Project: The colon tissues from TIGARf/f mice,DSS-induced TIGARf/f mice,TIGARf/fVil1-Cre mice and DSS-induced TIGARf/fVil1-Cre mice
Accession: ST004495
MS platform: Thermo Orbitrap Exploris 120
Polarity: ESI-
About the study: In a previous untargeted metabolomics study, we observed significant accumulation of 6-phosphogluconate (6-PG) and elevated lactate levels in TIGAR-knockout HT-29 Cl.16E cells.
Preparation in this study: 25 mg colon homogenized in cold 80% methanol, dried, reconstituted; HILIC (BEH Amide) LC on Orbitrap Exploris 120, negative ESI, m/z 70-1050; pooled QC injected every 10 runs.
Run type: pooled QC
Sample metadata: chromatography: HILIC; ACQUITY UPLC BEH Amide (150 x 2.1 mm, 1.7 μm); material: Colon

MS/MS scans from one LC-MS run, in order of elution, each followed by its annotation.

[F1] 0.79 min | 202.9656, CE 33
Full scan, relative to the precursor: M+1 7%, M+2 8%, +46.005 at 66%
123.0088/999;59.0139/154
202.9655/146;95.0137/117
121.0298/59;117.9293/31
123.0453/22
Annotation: C6H3O6S-; most likely C6H4O6S as [M-H]-. No structure assigned.
Possible structures for C6H4O6S [M-H]- (probability): 0.39 (3,6-dioxocyclohexa-1,4-dien-1-yl) hydrogen sulfate, O=C1C=CC(=O)C(OS(=O)(=O)O)=C1; 0.07 2-hydroxy-3,6-dioxocyclohexa-1,4-diene-1-sulfonic acid, O=C1C=CC(=O)C(S(=O)(=O)O)=C1O; 0.54 not listed
Annotated peaks: m/z 202.9655 precursor; m/z 95.0137 C5H3O2- (loss of CO4S)

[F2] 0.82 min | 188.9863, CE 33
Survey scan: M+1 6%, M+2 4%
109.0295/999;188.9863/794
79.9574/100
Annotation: C6H5O5S-; most likely C6H6O5S as [M-H]-. No structure assigned.
Possible structures for C6H6O5S [M-H]- (probability): 0.33 Pyrocatechol sulfate, O=S(=O)(O)Oc1ccccc1O; 0.05 Quinol sulfate, O=S(=O)(O)Oc1ccc(O)cc1; 0.62 not listed
Annotated peaks: m/z 188.9863 precursor; m/z 109.0295 C6H5O2- (loss of SO3)

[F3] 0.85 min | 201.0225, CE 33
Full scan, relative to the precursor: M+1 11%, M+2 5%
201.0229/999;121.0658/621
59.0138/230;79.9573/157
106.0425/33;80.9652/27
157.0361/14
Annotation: Formula only (level 4): C8H10O4S, [M-H]-.
Annotated peaks: m/z 201.0229 precursor; m/z 121.0658 C8H9O- (loss of SO3); m/z 80.9652 HO3S- (loss of C8H8O); m/z 59.0138 C2H3O2- (loss of C6H6O2S)

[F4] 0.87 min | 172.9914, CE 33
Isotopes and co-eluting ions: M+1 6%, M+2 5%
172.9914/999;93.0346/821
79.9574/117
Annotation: Best structure, with high confidence: Phenylsulfate, O=S(=O)(O)Oc1ccccc1 (C6H6O4S, [M-H]-).
Possible structures for C6H6O4S [M-H]- (probability): 0.91 Phenylsulfate, O=S(=O)(O)Oc1ccccc1; 0.09 not listed
Annotated peaks: m/z 172.9914 precursor; m/z 93.0346 C6H5O- from *Oc1ccccc1

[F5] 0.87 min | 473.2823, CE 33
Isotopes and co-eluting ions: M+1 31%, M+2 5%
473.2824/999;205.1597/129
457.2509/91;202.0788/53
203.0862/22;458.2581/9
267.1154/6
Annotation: C28H42O4P-; most likely C28H43O4P as [M-H]-. No structure assigned.
Possible structures for C28H43O4P [M-H]- (probability): 0.24 bis(2,4-ditert-butylphenyl) hydrogen phosphate, CC(C)(C)c1ccc(OP(=O)(O)Oc2ccc(C(C)(C)C)cc2C(C)(C)C)c(C(C)(C)C)c1; 0.22 bis(3,5-ditert-butyl-4-hydroxyphenyl)phosphinic acid, CC(C)(C)c1cc(P(=O)(O)c2cc(C(C)(C)C)c(O)c(C(C)(C)C)c2)cc(C(C)(C)C)c1O; 0.09 bis(3,5-ditert-butylphenyl) hydrogen phosphate, CC(C)(C)c1cc(OP(=O)(O)Oc2cc(C(C)(C)C)cc(C(C)(C)C)c2)cc(C(C)(C)C)c1; 0.06 CC(C)(C)CC(C)(C)c1ccc(OP(=O)(O)Oc2ccc(C(C)(C)CC(C)(C)C)cc2)cc1; 0.39 not listed
Annotated peaks: m/z 473.2824 precursor; m/z 457.2509 C27H38O4P- (loss of CH4); m/z 267.1154 C14H20O3P-; m/z 205.1597 C14H21O-

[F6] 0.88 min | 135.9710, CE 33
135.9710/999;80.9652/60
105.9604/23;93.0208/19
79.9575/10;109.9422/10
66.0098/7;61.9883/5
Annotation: C2H2NO4S-; most likely C2H3NO4S as [M-H]-. No structure assigned.
Possible structures for C2H3NO4S [M-H]- (probability): 0.19 isocyanatomethanesulfonic acid, O=C=NCS(=O)(=O)O; 0.05 O=C1COS(=O)(=O)N1 (in silico); 0.76 not listed
Annotated peaks: m/z 135.9710 precursor; m/z 105.9604 CNO3S- (loss of CH2O); m/z 80.9652 HO3S- (loss of C2HNO)

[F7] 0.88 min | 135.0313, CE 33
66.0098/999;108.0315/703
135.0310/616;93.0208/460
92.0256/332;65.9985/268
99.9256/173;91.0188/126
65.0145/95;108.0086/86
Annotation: The ion is C5H3N4O-.
Annotated peaks: m/z 135.0310 precursor; m/z 92.0256 C4H2N3- (loss of HNCO); m/z 65.9985 C3NO- (loss of C2H3N3); m/z 65.0145 C3HN2- (loss of C2H2N2O)

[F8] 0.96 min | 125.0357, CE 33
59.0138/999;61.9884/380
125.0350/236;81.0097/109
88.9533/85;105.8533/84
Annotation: The ion is C5H5N2O2-.
Annotated peaks: m/z 125.0350 precursor; m/z 81.0097 C3HN2O- (loss of C2H4O); m/z 59.0138 C2H3O2- (loss of C3H2N2)
